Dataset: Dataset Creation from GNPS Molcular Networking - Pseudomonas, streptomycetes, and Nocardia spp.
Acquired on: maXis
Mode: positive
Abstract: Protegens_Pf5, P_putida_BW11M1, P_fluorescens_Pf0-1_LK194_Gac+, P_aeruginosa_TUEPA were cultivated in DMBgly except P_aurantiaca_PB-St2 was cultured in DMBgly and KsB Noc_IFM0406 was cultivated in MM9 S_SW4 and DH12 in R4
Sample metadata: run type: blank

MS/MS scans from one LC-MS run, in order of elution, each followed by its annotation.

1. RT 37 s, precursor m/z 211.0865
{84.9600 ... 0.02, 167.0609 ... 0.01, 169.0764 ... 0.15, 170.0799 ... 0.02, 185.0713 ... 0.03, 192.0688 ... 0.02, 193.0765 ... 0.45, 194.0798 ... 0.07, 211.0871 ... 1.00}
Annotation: C13H11N2O+; most likely C13H10N2O as [M+H]+. No structure assigned.
Chance of each structure for C13H10N2O [M+H]+: 1-acetyl beta carboline, CC(=O)c1nccc2c1[nH]c1ccccc12 (30%); 1-(3H-benzo[e]benzimidazol-2-yl)ethanone, CC(=O)c1nc2c(ccc3ccccc32)[nH]1 (5%); something else (65%)

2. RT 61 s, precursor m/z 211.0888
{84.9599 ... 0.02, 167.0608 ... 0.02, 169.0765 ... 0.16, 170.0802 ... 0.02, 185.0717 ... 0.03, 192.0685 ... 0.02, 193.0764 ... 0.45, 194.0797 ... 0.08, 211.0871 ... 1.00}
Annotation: C13H11N2O+; most likely C13H10N2O as [M+H]+. No structure assigned.
Chance of each structure for C13H10N2O [M+H]+: 1-acetyl beta carboline, CC(=O)c1nccc2c1[nH]c1ccccc12 (30%); 1-(3H-benzo[e]benzimidazol-2-yl)ethanone, CC(=O)c1nc2c(ccc3ccccc32)[nH]1 (5%); something else (65%)

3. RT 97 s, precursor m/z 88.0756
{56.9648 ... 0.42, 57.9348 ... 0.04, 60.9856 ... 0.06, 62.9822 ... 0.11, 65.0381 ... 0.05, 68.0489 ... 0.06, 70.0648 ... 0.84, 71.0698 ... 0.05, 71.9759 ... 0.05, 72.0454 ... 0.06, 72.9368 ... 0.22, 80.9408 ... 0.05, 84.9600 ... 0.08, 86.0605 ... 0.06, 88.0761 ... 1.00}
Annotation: C4H10NO+; most likely C4H9NO as [M+H]+. No structure assigned.
Chance of each structure for C4H9NO [M+H]+: Morpholine, C1COCCN1 (22%); 2-(1-Aziridinyl)ethanol, OCCN1CC1 (10%); Dimethylacetamide, CC(=O)N(C)C (10%); 1-hydroxypyrrolidine, ON1CCCC1 (4%); something else (54%)

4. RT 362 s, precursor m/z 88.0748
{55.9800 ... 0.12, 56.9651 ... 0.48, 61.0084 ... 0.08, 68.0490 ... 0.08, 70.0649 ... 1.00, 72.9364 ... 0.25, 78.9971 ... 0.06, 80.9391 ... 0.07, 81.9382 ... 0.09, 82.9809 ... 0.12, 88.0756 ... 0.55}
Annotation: C4H10NO+; most likely C4H9NO as [M+H]+. No structure assigned.

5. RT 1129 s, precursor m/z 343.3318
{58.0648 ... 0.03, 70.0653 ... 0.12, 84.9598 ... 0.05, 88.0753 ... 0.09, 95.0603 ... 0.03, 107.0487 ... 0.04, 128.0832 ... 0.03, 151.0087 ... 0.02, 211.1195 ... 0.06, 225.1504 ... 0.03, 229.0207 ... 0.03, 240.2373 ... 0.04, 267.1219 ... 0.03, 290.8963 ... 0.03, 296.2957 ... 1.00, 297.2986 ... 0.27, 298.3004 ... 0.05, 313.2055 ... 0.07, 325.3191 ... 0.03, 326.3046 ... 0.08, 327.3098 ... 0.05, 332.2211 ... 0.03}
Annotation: Composition C20H43N2O2+; not identified further.

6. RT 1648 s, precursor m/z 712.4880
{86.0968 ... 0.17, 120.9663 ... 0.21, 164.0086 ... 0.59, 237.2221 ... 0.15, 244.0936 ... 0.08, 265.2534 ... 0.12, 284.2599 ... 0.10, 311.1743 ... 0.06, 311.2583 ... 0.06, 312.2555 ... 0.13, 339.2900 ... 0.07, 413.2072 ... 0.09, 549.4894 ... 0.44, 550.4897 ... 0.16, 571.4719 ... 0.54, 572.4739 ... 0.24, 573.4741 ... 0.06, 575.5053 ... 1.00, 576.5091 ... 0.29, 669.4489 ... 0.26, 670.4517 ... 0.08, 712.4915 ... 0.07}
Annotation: C37H72NNaO8P+; most likely C37H72NO8P as [M+Na]+. No structure assigned. Likely class: Glycerophospholipids.

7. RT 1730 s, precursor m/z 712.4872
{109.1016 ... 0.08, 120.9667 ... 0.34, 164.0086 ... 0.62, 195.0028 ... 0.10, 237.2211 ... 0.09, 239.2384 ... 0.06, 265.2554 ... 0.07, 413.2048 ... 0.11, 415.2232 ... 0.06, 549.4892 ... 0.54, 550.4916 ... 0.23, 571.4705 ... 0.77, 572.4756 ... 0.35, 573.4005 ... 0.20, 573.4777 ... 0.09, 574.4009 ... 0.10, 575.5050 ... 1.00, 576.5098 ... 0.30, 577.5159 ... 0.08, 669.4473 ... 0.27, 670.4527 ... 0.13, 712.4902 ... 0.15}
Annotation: C37H72NNaO8P+; most likely C37H72NO8P as [M+Na]+. No structure assigned. Likely class: Glycerophospholipids.

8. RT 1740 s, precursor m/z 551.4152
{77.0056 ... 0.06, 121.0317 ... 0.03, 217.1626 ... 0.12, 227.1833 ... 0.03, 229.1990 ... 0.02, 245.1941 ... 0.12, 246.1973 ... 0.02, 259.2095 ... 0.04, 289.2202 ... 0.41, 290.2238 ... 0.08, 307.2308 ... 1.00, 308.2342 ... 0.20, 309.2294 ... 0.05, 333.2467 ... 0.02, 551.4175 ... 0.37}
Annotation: C30H63O4S2+; most likely C30H62O4S2 as [M+H]+. No structure assigned.
Chance of each structure for C30H62O4S2 [M+H]+: CCCCCCCCCCCCS(=O)CCOCCOCCS(=O)CCCCCCCCCCCC (in silico) (19%); something else (81%)
